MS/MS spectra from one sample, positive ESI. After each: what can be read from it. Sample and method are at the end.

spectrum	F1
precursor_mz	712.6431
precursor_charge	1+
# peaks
95.0852;0.183 C7H11+, 109.1010;0.148 C8H13+, 127.1117;0.082 C8H15O+, 155.1430;0.095 C10H19O+,
239.2369;0.125 C16H31O+, 439.3782;1.000 C27H51O4+, 440.3816;0.294, 467.4091;0.378 C29H55O4+,
468.4127;0.128, 495.4409;0.125 C31H59O4+, 523.4718;0.288 C33H63O4+, 524.4753;0.115,
551.5032;0.282 C35H67O4+, 552.5070;0.123
END
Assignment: [M+NH4]+ of TG 40:0, C43H82O6 (rule-based lipid annotation). Only the total of carbons and double bonds is known. Retention 1547 s.

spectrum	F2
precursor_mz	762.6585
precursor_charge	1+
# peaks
95.0853;0.571 C7H11+, 97.1010;0.290 C7H13+, 109.1011;0.446 C8H13+, 121.1012;0.269 C9H13+,
123.1169;0.283 C9H15+, 135.1170;0.332 C10H15+, 265.2527;0.281 C18H33O+, 463.3784;0.690 C29H51O4+,
465.3943;0.634 C29H53O4+, 489.3943;1.000 C31H53O4+, 549.4879;0.418 C35H65O4+, 575.5038;0.942 C37H67O4+,
577.5189;0.918 C37H69O4+, 603.5347;0.675 C39H71O4+
END
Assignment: triacylglycerol; TG 44:3; C47H84O6; [M+NH4]+. Only the total of carbons and double bonds is known. Retention 1538 s.

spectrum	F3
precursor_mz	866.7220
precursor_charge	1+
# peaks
311.2551;0.061, 317.2089;0.056, 521.4721;1.000 C37H61O+, 545.4626;0.224,
547.4682;0.163, 571.4822;0.100, 593.4976;0.278, 595.4958;0.067,
599.5104;0.065, 621.4841;0.099, 623.5001;0.076 C41H67O4+, 625.5219;0.052,
849.6998;0.582, 866.7173;0.088 C55H96NO6+ precursor
END
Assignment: Composition C55H96NO6+; not identified further. Likely class: Glycerolipids. Confidence 0.93. Retention 1567 s.

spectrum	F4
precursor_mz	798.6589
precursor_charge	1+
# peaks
95.0852;0.082 C7H11+, 109.1011;0.050 C8H13+, 119.0855;0.042 C9H11+, 123.1169;0.041 C9H15+,
161.1324;0.956 C12H17+, 239.2370;0.047 C16H31O+, 263.2372;0.073 C18H31O+, 501.3941;0.333 C32H53O4+,
525.3936;0.398 C34H53O4+, 575.5032;1.000 C37H67O4+
END
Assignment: Best ion formula, uncertain: C50H88NO6+. Retention 1523 s.

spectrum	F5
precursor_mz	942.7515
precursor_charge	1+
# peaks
91.0539;0.953 C7H7+, 93.0696;0.633 C7H9+, 95.0852;0.792 C7H11+, 105.0697;0.707 C8H9+,
117.0698;0.552 C9H9+, 119.0854;0.832 C9H11+, 121.1011;0.603 C9H13+, 131.0855;0.766 C10H11+,
133.1012;0.780 C10H13+, 145.1012;0.475 C11H13+, 201.1639;0.486 C15H21+, 203.1796;0.565 C15H23+,
317.2088;0.590, 337.2739;1.000 C21H37O3+
END
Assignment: Likely formula C61H96O6 ([M+NH4]+, ion C61H100NO6+). Likely class: Glycerolipids. Confidence 0.99. Retention 1557 s.

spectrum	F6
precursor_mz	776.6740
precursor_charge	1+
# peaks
95.0852;0.146 C7H11+, 109.1009;0.120 C8H13+, 123.1167;0.078 C9H15+, 149.1324;0.061 C11H17+,
161.1323;0.219 C12H17+, 162.1357;0.104, 239.2368;0.085 C16H31O+, 263.2368;0.087 C18H31O+,
479.4090;0.320 C30H55O4+, 502.3971;0.125, 503.4070;0.443 C32H55O4+, 552.5065;0.151,
553.5099;0.211, 575.5028;1.000 C37H67O4+
END
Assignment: triacylglycerol; TG 45:3; C48H86O6; [M+NH4]+. Sum composition; the individual chains are not resolved. Retention 1551 s.

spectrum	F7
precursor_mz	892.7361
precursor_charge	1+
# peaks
93.0695;0.307 C7H9+, 95.0852;0.481 C7H11+, 107.0854;0.296 C8H11+, 109.1010;0.314 C8H13+,
121.1012;0.425 C9H13+, 133.1013;0.289 C10H13+, 161.1326;0.281 C12H17+, 163.1479;0.264 C12H19+,
317.2084;0.517, 337.2732;0.307 C21H37O3+, 595.4716;0.618 C39H63O4+, 597.4879;1.000 C39H65O4+,
599.5017;0.443 C39H67O4+, 637.4797;0.418 C41H65O5+
END
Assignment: triacylglycerol; TG 54:8; C57H94O6; [M+NH4]+. Retention 1555 s.

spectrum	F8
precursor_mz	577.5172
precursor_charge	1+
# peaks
93.0696;0.048 C7H9+, 95.0852;0.361 C7H11+, 97.1009;0.162 C7H13+, 109.1011;0.265 C8H13+,
111.1167;0.081 C8H15+, 121.1011;0.146 C9H13+, 123.1168;0.129 C9H15+, 135.1169;0.161 C10H15+,
137.1326;0.067 C10H17+, 149.1325;0.085 C11H17+, 239.2371;0.119 C16H31O+, 247.2421;0.070 C18H31+,
265.2525;0.171 C18H33O+, 577.5181;1.000 C37H69O4+ precursor
END
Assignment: Composition C37H69O4+; not identified further. Likely class: Glycerolipids. Confidence 1.00. Retention 1527 s.

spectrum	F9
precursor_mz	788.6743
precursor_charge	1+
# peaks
95.0851;0.479 C7H11+, 109.1008;0.307 C8H13+, 121.1009;0.287 C9H13+, 135.1168;0.342 C10H15+,
184.0732;1.000, 489.3922;0.341 C31H53O4+, 491.4082;0.911 C31H55O4+, 493.4246;0.578 C31H57O4+,
517.4231;0.340 C33H57O4+, 543.4430;0.215, 571.4760;0.189, 573.4891;0.207 C37H65O4+,
599.5042;0.339 C39H67O4+, 601.5164;0.255 C39H69O4+
END
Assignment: triacylglycerol; TG 46:4; C49H86O6; [M+NH4]+. Retention 1525 s.

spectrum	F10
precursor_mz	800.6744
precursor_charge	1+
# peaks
95.0852;0.108 C7H11+, 109.1010;0.088 C8H13+, 119.0853;0.047 C9H11+, 121.1012;0.050 C9H13+,
123.1167;0.046 C9H15+, 135.1169;0.060 C10H15+, 161.1324;0.931 C12H17+, 239.2369;0.057 C16H31O+,
265.2523;0.092 C18H33O+, 501.3939;0.318 C32H53O4+, 527.4097;0.364 C34H55O4+, 577.5182;1.000 C37H69O4+,
600.5037;0.045, 800.6840;0.122 C50H90NO6+ precursor
END
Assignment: Best ion formula, uncertain: C50H90NO6+. Retention 1563 s.

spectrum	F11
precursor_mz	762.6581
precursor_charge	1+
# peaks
95.0853;0.291 C7H11+, 109.1012;0.206 C8H13+, 121.1012;0.149 C9H13+, 123.1169;0.145 C9H15+,
135.1170;0.284 C10H15+, 463.3787;0.385 C29H51O4+, 465.3944;0.492 C29H53O4+, 467.4096;0.217 C29H55O4+,
489.3945;0.660 C31H53O4+, 490.3979;0.183, 491.4093;0.151 C31H55O4+, 575.5038;1.000 C37H67O4+,
576.5071;0.347, 603.5350;0.284 C39H71O4+
END
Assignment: triacylglycerol; TG 44:3; C47H84O6; [M+NH4]+. Only the total of carbons and double bonds is known. Retention 1530 s.

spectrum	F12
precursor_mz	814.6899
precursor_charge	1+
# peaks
95.0850;0.438 C7H11+, 109.1008;0.311 C8H13+, 121.1009;0.294 C9H13+, 135.1168;0.238 C10H15+,
161.1323;0.328 C12H17+, 265.1772;1.000, 266.1803;0.432, 493.4236;0.256 C31H57O4+,
519.4396;0.261 C33H59O4+, 521.4553;0.893 C33H61O4+, 543.4396;0.236 C35H59O4+, 558.4187;0.341,
571.4705;0.350 C37H63O4+, 572.4713;0.298
END
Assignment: Level 3: TG 48:5 | C51H88O6 | [M+NH4]+. Retention 1541 s.

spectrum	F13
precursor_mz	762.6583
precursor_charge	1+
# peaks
95.0854;0.346 C7H11+, 109.1012;0.290 C8H13+, 135.1171;0.427 C10H15+, 263.2374;0.218 C18H31O+,
313.2743;0.229 C19H37O3+, 463.3787;0.241 C29H51O4+, 465.3947;1.000 C29H53O4+, 466.3980;0.243,
467.4097;0.268 C29H55O4+, 489.3947;0.966 C31H53O4+, 490.3980;0.267, 491.4098;0.218 C31H55O4+,
575.5041;0.947 C37H67O4+, 576.5074;0.320
END
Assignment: Level 3: TG 44:3 | C47H84O6 | [M+NH4]+. Sum composition; the individual chains are not resolved. Retention 1522 s.

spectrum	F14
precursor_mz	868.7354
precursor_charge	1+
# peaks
109.1007;0.180 C8H13+, 294.3642;0.163, 452.1057;0.161, 457.4324;0.167,
471.3768;0.173, 571.4706;0.624 C37H63O4+, 573.4884;1.000 C37H65O4+, 597.4896;0.475 C39H65O4+,
606.9882;0.164, 643.4811;0.177 C39H65NO6+•, 774.3210;0.199
END
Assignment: [M+NH4]+ of TG 52:6, C55H94O6 (rule-based lipid annotation). Only the total of carbons and double bonds is known. Retention 1570 s.

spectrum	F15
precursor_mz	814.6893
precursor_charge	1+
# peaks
93.0697;0.207 C7H9+, 95.0854;0.490 C7H11+, 109.1012;0.372 C8H13+, 121.1011;0.408 C9H13+,
123.1171;0.263 C9H15+, 163.1481;0.199 C12H19+, 184.0737;0.361, 263.2409;0.220,
517.4241;0.652 C33H57O4+, 519.4393;1.000 C33H59O4+, 543.4379;0.238 C35H59O4+, 571.4712;0.259 C37H63O4+,
796.5775;0.342, 797.5856;0.270
END
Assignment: Level 3: TG 48:5 | C51H88O6 | [M+NH4]+. Retention 1534 s.

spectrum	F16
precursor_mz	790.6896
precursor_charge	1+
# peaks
95.0851;0.490 C7H11+, 109.1011;0.436 C8H13+, 121.1009;0.280 C9H13+, 123.1166;0.275 C9H15+,
135.1168;0.230 C10H15+, 491.4076;0.333 C31H55O4+, 493.4244;0.925 C31H57O4+, 495.4411;0.641 C31H59O4+,
517.4247;1.000 C33H57O4+, 519.4400;0.320 C33H59O4+, 545.4561;0.648 C35H61O4+, 547.4717;0.269 C35H63O4+,
573.4847;0.380 C37H65O4+, 575.5031;0.840 C37H67O4+
END
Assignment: triacylglycerol; TG 46:3; C49H88O6; [M+NH4]+. Retention 1562 s.

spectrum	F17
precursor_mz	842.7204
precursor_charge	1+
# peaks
95.0852;0.286 C7H11+, 109.1010;0.254 C8H13+, 121.1010;0.253 C9H13+, 135.1167;0.198 C10H15+,
161.0961;0.156 C11H13O+, 546.4595;0.371, 547.4670;0.306, 548.4747;0.380,
549.4803;0.193, 571.4236;0.176 C35H57NO5+•, 572.4749;0.336, 573.4804;0.170,
577.5179;1.000 C37H69O4+, 600.5077;0.208
END
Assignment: Best ion formula, uncertain: C53H96NO6+. Retention 1565 s.

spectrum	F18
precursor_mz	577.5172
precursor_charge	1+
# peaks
93.0696;0.078 C7H9+, 95.0852;0.606 C7H11+, 97.1009;0.243 C7H13+, 109.1010;0.421 C8H13+,
111.1166;0.129 C8H15+, 121.1010;0.241 C9H13+, 123.1167;0.215 C9H15+, 135.1168;0.253 C10H15+,
137.1325;0.097 C10H17+, 149.1324;0.121 C11H17+, 239.2369;0.130 C16H31O+, 247.2420;0.108 C18H31+,
265.2523;0.225 C18H33O+, 577.5178;1.000 C37H69O4+ precursor
END
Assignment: Composition C37H69O4+; not identified further. Likely class: Glycerolipids. Confidence 1.00. Retention 1550 s.

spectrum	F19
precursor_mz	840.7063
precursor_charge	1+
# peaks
93.0696;0.233 C7H9+, 95.0852;0.435 C7H11+, 109.1010;0.385 C8H13+, 121.1011;0.406 C9H13+,
131.0854;0.224 C10H11+, 135.1169;0.283 C10H15+, 263.1616;0.764, 313.2743;0.220 C19H37O3+,
317.2088;0.521, 521.4565;1.000 C33H61O4+, 567.4406;0.231 C37H59O4+, 573.4871;0.283 C37H65O4+,
575.5029;0.255 C37H67O4+, 583.4333;0.279 C37H59O5+
END
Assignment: triacylglycerol; TG 50:6; C53H90O6; [M+NH4]+. Only the total of carbons and double bonds is known. Retention 1558 s.

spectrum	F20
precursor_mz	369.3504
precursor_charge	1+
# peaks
95.0852;0.079 C7H11+, 109.1010;0.095 C8H13+, 135.1168;0.151 C10H15+, 147.1168;0.200 C11H15+,
149.1324;0.102 C11H17+, 161.1324;0.221 C12H17+, 175.1480;0.108 C13H19+, 189.1638;0.066 C14H21+,
203.1795;0.063 C15H23+, 215.1794;0.079 C16H23+, 243.2106;0.084 C18H27+, 257.2263;0.069 C19H29+,
259.2420;0.085 C19H31+, 369.3514;1.000 C27H45+ precursor
END
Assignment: Composition C27H45+; not identified further. Likely class: Steroids and steroid derivatives. Confidence 1.00. Retention 1533 s.

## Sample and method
Source: Homo sapiens
Study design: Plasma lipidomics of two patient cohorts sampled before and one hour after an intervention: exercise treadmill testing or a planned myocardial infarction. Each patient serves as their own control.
This injection: extract: modified Folch chloroform/methanol; material: plasma; method: LC-MS positive mode, Orbitrap Velos, CSH column
Study: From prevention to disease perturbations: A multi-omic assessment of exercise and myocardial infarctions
